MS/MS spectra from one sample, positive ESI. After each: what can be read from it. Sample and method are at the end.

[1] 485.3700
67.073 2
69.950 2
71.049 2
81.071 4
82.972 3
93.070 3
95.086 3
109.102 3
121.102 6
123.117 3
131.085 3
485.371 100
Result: Ion C28H50N2NaO3+, likely [M+Na]+ of C28H50N2O3; structure open. This ion alone may not settle the call. (p = 0.91). tR 4.6 min.
Peak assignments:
71.049 = C4H7O+
81.071 = C6H9+
93.070 = C7H9+
95.086 = C7H11+
109.102 = C8H13+
121.102 = C9H13+
123.117 = C9H15+
131.085 = C10H11+
485.371 = C28H50N2NaO3+ precursor

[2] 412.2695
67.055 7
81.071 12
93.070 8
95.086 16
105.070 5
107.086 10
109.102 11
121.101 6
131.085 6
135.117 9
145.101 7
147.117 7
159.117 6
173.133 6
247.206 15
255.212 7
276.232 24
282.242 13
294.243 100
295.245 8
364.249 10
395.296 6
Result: Ion formula C22H38NO6+; adduct and structure open. (p = 0.97). tR 4.8 min.
Peak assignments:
67.055 = C5H7+
81.071 = C6H9+
93.070 = C7H9+
95.086 = C7H11+
105.070 = C8H9+
107.086 = C8H11+
109.102 = C8H13+
121.101 = C9H13+
131.085 = C10H11+
135.117 = C10H15+
145.101 = C11H13+
147.117 = C11H15+
159.117 = C12H15+
173.133 = C13H17+
247.206 = C17H27O+
276.232 = C18H30NO+
282.242 = C17H32NO2+
294.243 = C18H32NO2+
364.249 = C21H34NO4+ loss of CH4O2

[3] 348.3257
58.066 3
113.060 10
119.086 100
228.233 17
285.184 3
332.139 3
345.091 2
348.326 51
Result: Ion C23H42NO+, likely [M]+ of C23H42NO; structure open. Class: Benzene and substituted derivatives. (p = 0.90). tR 4.9 min.
Peak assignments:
119.086 = C9H11+
228.233 = C14H30NO+
348.326 = C23H42NO+ precursor
Structure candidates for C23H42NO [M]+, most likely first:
CCc1ccc(C[N+](C)(C)CCCCCCCCCCCCO)cc1 (in silico) (0.16)
something else (0.84)

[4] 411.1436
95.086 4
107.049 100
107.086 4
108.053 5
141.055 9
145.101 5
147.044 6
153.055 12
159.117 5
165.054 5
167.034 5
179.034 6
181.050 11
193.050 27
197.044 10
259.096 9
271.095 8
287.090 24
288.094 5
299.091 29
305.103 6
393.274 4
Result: Ion C23H23O7+, likely [M+H]+ of C23H22O7; structure open. Class: Diarylheptanoids. (p = 0.96). tR 5.0 min.
Peak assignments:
95.086 = C7H11+
107.049 = C7H7O+
141.055 = C7H9O3+
145.101 = C11H13+
147.044 = C9H7O2+
153.055 = C8H9O3+
159.117 = C12H15+
165.054 = C9H9O3+
167.034 = C8H7O4+
179.034 = C9H7O4+
181.050 = C9H9O4+
193.050 = C10H9O4+
197.044 = C9H9O5+
259.096 = C15H15O4+
287.090 = C16H15O5+
299.091 = C17H15O5+
305.103 = C16H17O6+

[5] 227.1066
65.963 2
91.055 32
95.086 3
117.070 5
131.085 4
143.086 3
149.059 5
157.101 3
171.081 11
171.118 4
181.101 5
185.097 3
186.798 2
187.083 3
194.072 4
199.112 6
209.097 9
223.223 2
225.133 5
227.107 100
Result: Ion formula C15H15O2+; adduct and structure open. (p = 1.00). tR 5.0 min.
Peak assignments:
91.055 = C7H7+
95.086 = C7H11+
117.070 = C9H9+
131.085 = C10H11+ loss of C5H4O2
143.086 = C11H11+ loss of C4H4O2
149.059 = C9H9O2+ loss of C6H6
157.101 = C12H13+ loss of C3H2O2
171.081 = C12H11O+ loss of C3H4O
171.118 = C13H15+ loss of C2O2
181.101 = C14H13+ loss of CH2O2
185.097 = C13H13O+ loss of C2H2O
194.072 = C14H10O+•
199.112 = C14H15O+ loss of CO
209.097 = C15H13O+ loss of H2O
227.107 = C15H15O2+ precursor

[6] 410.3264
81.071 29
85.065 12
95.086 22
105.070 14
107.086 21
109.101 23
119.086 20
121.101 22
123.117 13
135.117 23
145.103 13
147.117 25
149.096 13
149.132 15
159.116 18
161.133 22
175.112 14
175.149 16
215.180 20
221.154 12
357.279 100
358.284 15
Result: Formula C24H40O4, ion [M+NH4]+. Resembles ChenoDeoxyCholic acid (CC(CCC(=O)O)C1CCC2C3C(O)CC4CC(O)CCC4(C)C3CCC12C) but not peak for peak; possibly an isomer. The spectrum does not separate it from Deoxycholic acid (CC(CCC(=O)O)C1CCC2C3CCC4CC(O)CCC4(C)C3CC(O)C12C). tR 5.1 min.
Peak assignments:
81.071 = C6H9+
95.086 = C7H11+
105.070 = C8H9+
107.086 = C8H11+
109.101 = C8H13+
119.086 = C9H11+
121.101 = C9H13+
123.117 = C9H15+
135.117 = C10H15+
147.117 = C11H15+
149.132 = C11H17+
159.116 = C12H15+
161.133 = C12H17+
175.149 = C13H19+
215.180 = C16H23+
221.154 = C14H21O2+
357.279 = C24H37O2+ loss of 2 H2O + NH3

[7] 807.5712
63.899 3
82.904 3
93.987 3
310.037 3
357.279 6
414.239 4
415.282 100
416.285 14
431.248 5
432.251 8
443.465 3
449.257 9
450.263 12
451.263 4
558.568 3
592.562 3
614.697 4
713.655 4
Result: Ion formula C48H80NaO8+; adduct and structure open. (p = 0.98). tR 5.1 min.
Peak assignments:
357.279 = C24H37O2+
415.282 = C24H40NaO4+
450.263 = C25H38O7+•

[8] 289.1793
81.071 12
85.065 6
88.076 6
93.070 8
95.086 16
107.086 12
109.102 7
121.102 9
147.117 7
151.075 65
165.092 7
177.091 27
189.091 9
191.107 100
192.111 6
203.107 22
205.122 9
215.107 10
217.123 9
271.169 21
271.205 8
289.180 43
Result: Ion formula C18H25O3+; adduct and structure open. (p = 0.99). tR 5.2 min.
Peak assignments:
81.071 = C6H9+
85.065 = C5H9O+
93.070 = C7H9+
95.086 = C7H11+
107.086 = C8H11+
109.102 = C8H13+
121.102 = C9H13+
147.117 = C11H15+
151.075 = C9H11O2+
165.092 = C10H13O2+
177.091 = C11H13O2+
189.091 = C12H13O2+
191.107 = C12H15O2+ loss of C6H10O
203.107 = C13H15O2+ loss of C5H10O
205.122 = C13H17O2+ loss of C5H8O
215.107 = C14H15O2+ loss of C4H10O
217.123 = C14H17O2+ loss of C4H8O
271.169 = C18H23O2+ loss of H2O
289.180 = C18H25O3+ precursor

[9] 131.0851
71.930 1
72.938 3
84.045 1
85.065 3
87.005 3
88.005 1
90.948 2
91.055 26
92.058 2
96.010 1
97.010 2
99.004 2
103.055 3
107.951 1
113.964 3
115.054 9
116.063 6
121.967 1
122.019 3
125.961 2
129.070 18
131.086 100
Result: Ion formula C10H11+; adduct and structure open. (p = 0.94). tR 5.4 min.
Peak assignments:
91.055 = C7H7+ loss of C3H4
103.055 = C8H7+ loss of C2H4
115.054 = C9H7+ loss of CH4
116.063 = C9H8+•
131.086 = C10H11+ precursor

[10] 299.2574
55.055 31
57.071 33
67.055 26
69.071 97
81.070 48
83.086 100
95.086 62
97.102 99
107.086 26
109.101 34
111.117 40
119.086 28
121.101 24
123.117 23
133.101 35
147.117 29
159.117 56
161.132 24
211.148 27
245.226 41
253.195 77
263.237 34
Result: Ion formula C18H35O3+; adduct and structure open. (p = 1.00). tR 5.4 min.
Peak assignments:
55.055 = C4H7+
57.071 = C4H9+
67.055 = C5H7+
69.071 = C5H9+
81.070 = C6H9+
83.086 = C6H11+
95.086 = C7H11+
97.102 = C7H13+
107.086 = C8H11+
109.101 = C8H13+
111.117 = C8H15+
119.086 = C9H11+
121.101 = C9H13+
123.117 = C9H15+
133.101 = C10H13+
147.117 = C11H15+
159.117 = C12H15+
161.132 = C12H17+
245.226 = C18H29+ loss of 3 H2O
263.237 = C18H31O+ loss of 2 H2O

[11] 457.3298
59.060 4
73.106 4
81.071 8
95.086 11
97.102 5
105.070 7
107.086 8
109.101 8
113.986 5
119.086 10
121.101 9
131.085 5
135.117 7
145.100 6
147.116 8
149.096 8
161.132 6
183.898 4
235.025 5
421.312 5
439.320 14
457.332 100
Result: Best ion formula, uncertain: C29H45O4+. (p = 0.78). tR 5.5 min.
Peak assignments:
81.071 = C6H9+
95.086 = C7H11+
97.102 = C7H13+
105.070 = C8H9+
107.086 = C8H11+
109.101 = C8H13+
119.086 = C9H11+
121.101 = C9H13+
131.085 = C10H11+
135.117 = C10H15+
145.100 = C11H13+
147.116 = C11H15+
149.096 = C10H13O+
161.132 = C12H17+
421.312 = C29H41O2+ loss of 2 H2O
439.320 = C29H43O3+ loss of H2O
457.332 = C29H45O4+ precursor

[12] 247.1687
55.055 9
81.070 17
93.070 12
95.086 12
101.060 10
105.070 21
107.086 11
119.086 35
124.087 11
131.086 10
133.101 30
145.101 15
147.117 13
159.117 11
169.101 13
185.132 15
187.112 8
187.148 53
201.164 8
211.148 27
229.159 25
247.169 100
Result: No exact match. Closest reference: 7-methylidene-10-oxo-4-propan-2-ylundec-5-enoic acid, C=C(C=CC(CCC(=O)O)C(C)C)CCC(C)=O ([M+H-H2O]+ 235.1693), shifted by +12.0000 (+C). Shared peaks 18, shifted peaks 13. That gives C16H23O2+. The scaffold is a hypothesis. tR 5.7 min.
Peak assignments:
55.055 = C4H7+
81.070 = C6H9+
93.070 = C7H9+
95.086 = C7H11+
101.060 = C5H9O2+
105.070 = C8H9+
107.086 = C8H11+
119.086 = C9H11+
131.086 = C10H11+
133.101 = C10H13+
145.101 = C11H13+
147.117 = C11H15+
159.117 = C12H15+ loss of C4H8O2
169.101 = C13H13+ loss of C3H10O2
185.132 = C14H17+ loss of C2H6O2
187.112 = C13H15O+ loss of C3H8O
187.148 = C14H19+ loss of C2H4O2
211.148 = C16H19+ loss of 2 H2O
229.159 = C16H21O+ loss of H2O
247.169 = C16H23O2+ precursor

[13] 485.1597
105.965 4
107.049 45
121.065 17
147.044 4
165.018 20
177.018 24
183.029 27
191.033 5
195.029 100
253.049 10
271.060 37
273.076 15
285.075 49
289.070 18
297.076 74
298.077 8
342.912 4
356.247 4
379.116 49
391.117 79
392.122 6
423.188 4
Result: Ion C29H25O7+, likely [M+H]+ of C29H24O7; structure open. (p = 1.00). tR 5.8 min.
Peak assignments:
107.049 = C7H7O+
121.065 = C8H9O+
147.044 = C9H7O2+
165.018 = C8H5O4+
177.018 = C9H5O4+
183.029 = C8H7O5+
191.033 = C10H7O4+
195.029 = C9H7O5+
253.049 = C15H9O4+
271.060 = C15H11O5+
273.076 = C15H13O5+
285.075 = C16H13O5+
289.070 = C15H13O6+
297.076 = C17H13O5+
379.116 = C22H19O6+
391.117 = C23H19O6+ loss of C6H6O

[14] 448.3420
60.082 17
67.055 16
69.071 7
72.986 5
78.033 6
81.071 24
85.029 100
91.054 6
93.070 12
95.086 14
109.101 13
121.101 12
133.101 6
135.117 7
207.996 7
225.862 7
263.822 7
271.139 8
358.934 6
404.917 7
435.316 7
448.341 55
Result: Ion formula C27H46NO4+; adduct and structure open. Class: Fatty Acyls. (p = 1.00). tR 6.4 min.
Peak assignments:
60.082 = C3H10N+
67.055 = C5H7+
69.071 = C5H9+
78.033 = C5H4N+
81.071 = C6H9+
85.029 = C4H5O2+
91.054 = C7H7+
93.070 = C7H9+
95.086 = C7H11+
109.101 = C8H13+
121.101 = C9H13+
133.101 = C10H13+
135.117 = C10H15+
448.341 = C27H46NO4+ precursor

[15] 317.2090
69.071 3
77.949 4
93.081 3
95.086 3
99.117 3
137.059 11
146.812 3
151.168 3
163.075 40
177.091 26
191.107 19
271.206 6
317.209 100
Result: Ion formula C18H30NaO3+; adduct and structure open. This ion alone may not settle the call. (p = 0.95). tR 6.5 min.
Peak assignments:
69.071 = C5H9+
95.086 = C7H11+
99.117 = C7H15+
137.059 = C8H9O2+
163.075 = C10H11O2+
177.091 = C11H13O2+
191.107 = C12H15O2+
317.209 = C18H30NaO3+ precursor

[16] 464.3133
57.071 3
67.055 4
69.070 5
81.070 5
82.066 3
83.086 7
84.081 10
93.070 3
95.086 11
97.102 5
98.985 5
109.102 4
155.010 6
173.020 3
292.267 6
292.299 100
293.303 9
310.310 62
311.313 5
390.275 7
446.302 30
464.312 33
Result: Ion C23H47NO6P+, likely [M+H]+ of C23H46NO6P; structure open. (p = 0.97). tR 6.5 min.
Peak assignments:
69.070 = C5H9+
81.070 = C6H9+
83.086 = C6H11+
84.081 = C5H10N+
95.086 = C7H11+
97.102 = C7H13+
98.985 = H4O4P+
155.010 = C3H8O5P+
292.299 = C20H38N+
310.310 = C20H40NO+
446.302 = C23H45NO5P+ loss of H2O
464.312 = C23H47NO6P+ precursor
Structure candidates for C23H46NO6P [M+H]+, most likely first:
CCCCCC=CCC=CCCCCCCCCNCCOP(=O)(O)OCC(O)CO (in silico) (0.13)
something else (0.87)

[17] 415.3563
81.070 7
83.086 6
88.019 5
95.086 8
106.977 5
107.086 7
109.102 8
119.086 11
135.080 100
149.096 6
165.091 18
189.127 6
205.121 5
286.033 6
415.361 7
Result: Ion formula C28H47O2+; adduct and structure open. (p = 0.91). tR 6.7 min.
Peak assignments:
81.070 = C6H9+
83.086 = C6H11+
95.086 = C7H11+
107.086 = C8H11+
109.102 = C8H13+
119.086 = C9H11+
135.080 = C9H11O+
149.096 = C10H13O+
165.091 = C10H13O2+
189.127 = C13H17O+
415.361 = C28H47O2+ precursor

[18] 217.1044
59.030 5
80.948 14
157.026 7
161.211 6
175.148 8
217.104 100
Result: No annotation. tR 6.9 min.

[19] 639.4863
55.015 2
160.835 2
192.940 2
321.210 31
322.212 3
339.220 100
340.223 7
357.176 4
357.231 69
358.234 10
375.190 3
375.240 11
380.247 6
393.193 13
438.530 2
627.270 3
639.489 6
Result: No annotation. tR 7.0 min.

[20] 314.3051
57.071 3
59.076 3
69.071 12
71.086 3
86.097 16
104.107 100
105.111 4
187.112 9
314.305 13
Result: Ion C19H40NO2+, likely [M+H]+ of C19H39NO2; structure open. (p = 0.98). tR 7.2 min.
Peak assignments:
69.071 = C5H9+
86.097 = C5H12N+
104.107 = C5H14NO+
314.305 = C19H40NO2+ precursor
Structure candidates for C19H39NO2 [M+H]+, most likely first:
N-[(2R)-1-hydroxy-3-methylbutan-2-yl]tetradecanamide, CCCCCCCCCCCCCC(=O)NC(CO)C(C)C (0.16)
something else (0.84)

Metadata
Species: Rattus norvegicus
Instrument: Q Exactive
This injection: treatment: control diet; strain: Sprague Dawley; time: time point 2; material: feces; method: C18 reverse phase, positive mode, Q Exactive; extract: methanol-water methanol-water (1:1); latitude and longitude as deposited: 42.06 N, 87.67 W
Title: ONR Primary - Stool and Plasma
Accession: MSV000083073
